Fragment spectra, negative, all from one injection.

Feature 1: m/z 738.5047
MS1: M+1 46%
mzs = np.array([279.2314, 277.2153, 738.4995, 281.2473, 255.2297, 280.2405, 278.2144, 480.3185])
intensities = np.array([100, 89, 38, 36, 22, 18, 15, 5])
ion = ["C18H31O2-", "C18H29O2-", "C41H73NO8P- precursor", "C18H33O2-", "C16H31O2-", "", "C17H28NO2-", "C27H47NO4P-"]
Result: Level 3: PE 36:4 | C41H74NO8P | [M-H]-. Retention time: 4.0 min. CE 20.

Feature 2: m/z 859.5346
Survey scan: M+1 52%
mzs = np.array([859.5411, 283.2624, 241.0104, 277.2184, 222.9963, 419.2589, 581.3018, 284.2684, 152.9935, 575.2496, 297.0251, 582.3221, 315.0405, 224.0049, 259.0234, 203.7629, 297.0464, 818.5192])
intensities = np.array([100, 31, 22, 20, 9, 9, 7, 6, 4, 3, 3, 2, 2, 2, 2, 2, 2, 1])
ion = ["C45H80O13P- precursor", "C18H35O2-", "C6H10O8P-", "C18H29O2-", "", "", "", "", "", "", "", "", "C16H12O5P-", "", "", "", "", ""]
Result: Level 3: PI 18:0_18:3 | C45H81O13P | [M-H]-. Double-bond positions are not determined. Retention time: 3.8 min. CE 20.

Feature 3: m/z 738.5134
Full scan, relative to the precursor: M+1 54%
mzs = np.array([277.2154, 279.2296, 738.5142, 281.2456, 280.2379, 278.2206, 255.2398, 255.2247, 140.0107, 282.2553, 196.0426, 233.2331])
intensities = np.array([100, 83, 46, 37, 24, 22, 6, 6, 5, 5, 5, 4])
ion = ["C18H29O2-", "C18H31O2-", "C41H73NO8P- precursor", "C18H33O2-", "", "", "", "", "C2H7NO4P-", "", "", ""]
Result: Likely formula C41H74NO8P ([M-H]-, ion C41H73NO8P-). Estimated probability 0.96. Retention time: 4.1 min. CE 20.

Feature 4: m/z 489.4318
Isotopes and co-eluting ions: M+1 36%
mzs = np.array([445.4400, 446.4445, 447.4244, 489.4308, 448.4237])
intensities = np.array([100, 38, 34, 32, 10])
ion = ["C31H57O- (CO2 lost)", "", "C30H55O2- (C2H2O lost)", "C32H57O3- precursor", ""]
Result: Likely formula C32H58O3 ([M-H]-, ion C32H57O3-). Class: Pyrans. Estimated probability 1.00. Retention time: 5.5 min. CE 20.
Structure candidates for C32H58O3 [M-H]-, most likely first: CCCCCCCCCCCCCCCCCCCCCCCCCCCc1cc(O)cc(=O)o1 (in silico): 15%; isotenuifolide, C=C1OC(=O)C(=CCCCCCCCCCCCCCCCCCCCCCCCCCC)C1O: 3%; something else: 82%

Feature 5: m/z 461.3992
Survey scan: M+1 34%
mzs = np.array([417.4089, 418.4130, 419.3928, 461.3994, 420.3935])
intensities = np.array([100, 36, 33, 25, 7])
ion = ["C29H53O- (CO2 lost)", "", "C28H51O2- (C2H2O lost)", "C30H53O3- precursor", ""]
Result: Likely formula C30H54O3 ([M-H]-, ion C30H53O3-). Estimated probability 0.99. Retention time: 5.0 min. CE 20.
Structure candidates for C30H54O3 [M-H]-, most likely first: CCCCCCCCCCCCCCCCCCCCCCCCCc1cc(O)cc(=O)o1 (in silico): 14%; something else: 86%

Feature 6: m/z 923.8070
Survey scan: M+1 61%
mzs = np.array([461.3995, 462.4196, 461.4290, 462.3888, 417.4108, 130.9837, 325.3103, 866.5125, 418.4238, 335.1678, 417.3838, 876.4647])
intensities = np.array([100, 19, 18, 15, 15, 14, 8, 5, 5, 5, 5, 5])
ion = ["C30H53O3-", "", "", "", "C29H53O-", "", "C21H41O2-", "", "", "C22H23O3-", "", ""]
Result: The ion is C60H107O6-. This ion alone may not settle the call. Estimated probability 0.97. Retention time: 5.0 min. CE 20.

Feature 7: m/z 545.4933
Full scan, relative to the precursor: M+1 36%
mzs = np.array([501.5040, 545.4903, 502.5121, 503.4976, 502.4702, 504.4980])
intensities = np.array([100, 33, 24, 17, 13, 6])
ion = ["C35H65O- (CO2 lost)", "C36H65O3- precursor", "", "", "", ""]
Result: Likely formula C36H66O3 ([M-H]-, ion C36H65O3-). Estimated probability 0.97. Retention time: 6.6 min. CE 20.
Structure candidates for C36H66O3 [M-H]-, most likely first: CCCCCCCCCCCCCCCCCCCCCCCCCCCCCCCc1cc(O)cc(=O)o1 (in silico): 12%; something else: 88%

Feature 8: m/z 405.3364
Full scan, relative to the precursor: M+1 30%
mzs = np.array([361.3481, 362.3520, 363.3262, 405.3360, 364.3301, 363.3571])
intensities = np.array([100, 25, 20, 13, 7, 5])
ion = ["C25H45O- (CO2 lost)", "", "C24H43O2- (C2H2O lost)", "C26H45O3- precursor", "", ""]
Result: Likely formula C26H46O3 ([M-H]-, ion C26H45O3-). Estimated probability 0.99. Retention time: 4.1 min. CE 20.
Structure candidates for C26H46O3 [M-H]-, most likely first: CCCCCCCCCCCCCCCCCCCCCc1cc(O)cc(=O)o1 (in silico): 12%; something else: 88%

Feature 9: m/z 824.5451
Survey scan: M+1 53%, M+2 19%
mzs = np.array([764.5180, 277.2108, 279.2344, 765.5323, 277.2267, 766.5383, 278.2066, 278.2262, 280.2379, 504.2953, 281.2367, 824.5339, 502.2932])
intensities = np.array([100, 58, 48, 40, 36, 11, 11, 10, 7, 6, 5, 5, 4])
ion = ["C43H75NO8P- (C2H4O2 lost)", "", "C18H31O2-", "", "", "", "", "", "", "", "", "C45H79NO10P- precursor", "C25H45NO7P-"]
Result: Likely formula C44H78NO8P ([M+HCOO]-, ion C45H79NO10P-). Estimated probability 0.96. Retention time: 3.8 min. CE 20.

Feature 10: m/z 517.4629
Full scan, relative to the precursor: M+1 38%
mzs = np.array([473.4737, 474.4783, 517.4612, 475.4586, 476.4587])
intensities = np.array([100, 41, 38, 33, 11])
ion = ["C33H61O- (CO2 lost)", "", "C34H61O3- precursor", "", ""]
Result: Likely formula C34H62O3 ([M-H]-, ion C34H61O3-). Class: Pyrans. Estimated probability 0.99. Retention time: 6.1 min. CE 20.
Structure candidates for C34H62O3 [M-H]-, most likely first: CCCCCCCCCCCCCCCCCCCCCCCCCCCCCc1cc(O)cc(=O)o1 (in silico): 13%; CCCCCCCCCCCCCCCCCCCCCCCCCCC(C)Cc1cc(O)cc(=O)o1 (in silico): 3%; something else: 84%

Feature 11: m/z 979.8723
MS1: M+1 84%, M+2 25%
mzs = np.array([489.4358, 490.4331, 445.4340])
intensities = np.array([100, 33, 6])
ion = ["C32H57O3-", "", ""]
Result: Likely formula C32H58O3 ([2M-H]-, ion C64H115O6-). This ion alone may not settle the call. Estimated probability 0.93. Retention time: 5.5 min. CE 20.

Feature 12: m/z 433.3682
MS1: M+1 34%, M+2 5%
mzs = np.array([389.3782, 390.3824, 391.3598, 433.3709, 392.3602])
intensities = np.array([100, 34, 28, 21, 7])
ion = ["C27H49O- (CO2 lost)", "", "C26H47O2- (C2H2O lost)", "C28H49O3- precursor", ""]
Result: Likely formula C28H50O3 ([M-H]-, ion C28H49O3-). Class: Pyrans. Estimated probability 0.99. Retention time: 4.5 min. CE 20.
Structure candidates for C28H50O3 [M-H]-, most likely first: 4-hydroxy-6-tricosylpyran-2-one, CCCCCCCCCCCCCCCCCCCCCCCc1cc(O)cc(=O)o1: 46%; something else: 54%

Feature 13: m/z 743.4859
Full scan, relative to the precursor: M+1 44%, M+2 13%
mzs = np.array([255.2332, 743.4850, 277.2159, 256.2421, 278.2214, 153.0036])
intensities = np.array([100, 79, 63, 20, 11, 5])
ion = ["C16H31O2-", "C40H72O10P- precursor", "C18H29O2-", "", "", "C3H5O7-"]
Result: Likely formula C40H73O10P ([M-H]-, ion C40H72O10P-). Estimated probability 1.00. Retention time: 3.6 min. CE 20.

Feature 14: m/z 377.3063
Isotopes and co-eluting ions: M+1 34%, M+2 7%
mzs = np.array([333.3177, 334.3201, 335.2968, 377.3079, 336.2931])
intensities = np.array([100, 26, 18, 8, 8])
ion = ["C23H41O- (CO2 lost)", "", "C22H39O2- (C2H2O lost)", "C24H41O3- precursor", ""]
Result: Likely formula C24H42O3 ([M-H]-, ion C24H41O3-). Estimated probability 0.99. Retention time: 3.7 min. CE 20.
Structure candidates for C24H42O3 [M-H]-, most likely first: 4-hydroxy-6-nonadecylpyran-2-one, CCCCCCCCCCCCCCCCCCCc1cc(O)cc(=O)o1: 44%; something else: 56%

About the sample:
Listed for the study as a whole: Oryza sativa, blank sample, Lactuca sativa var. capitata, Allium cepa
Instrument: Waters Xevo G2 Q-Tof
This injection: organism: Actinidia deliciosa; tissue: pericarp
Data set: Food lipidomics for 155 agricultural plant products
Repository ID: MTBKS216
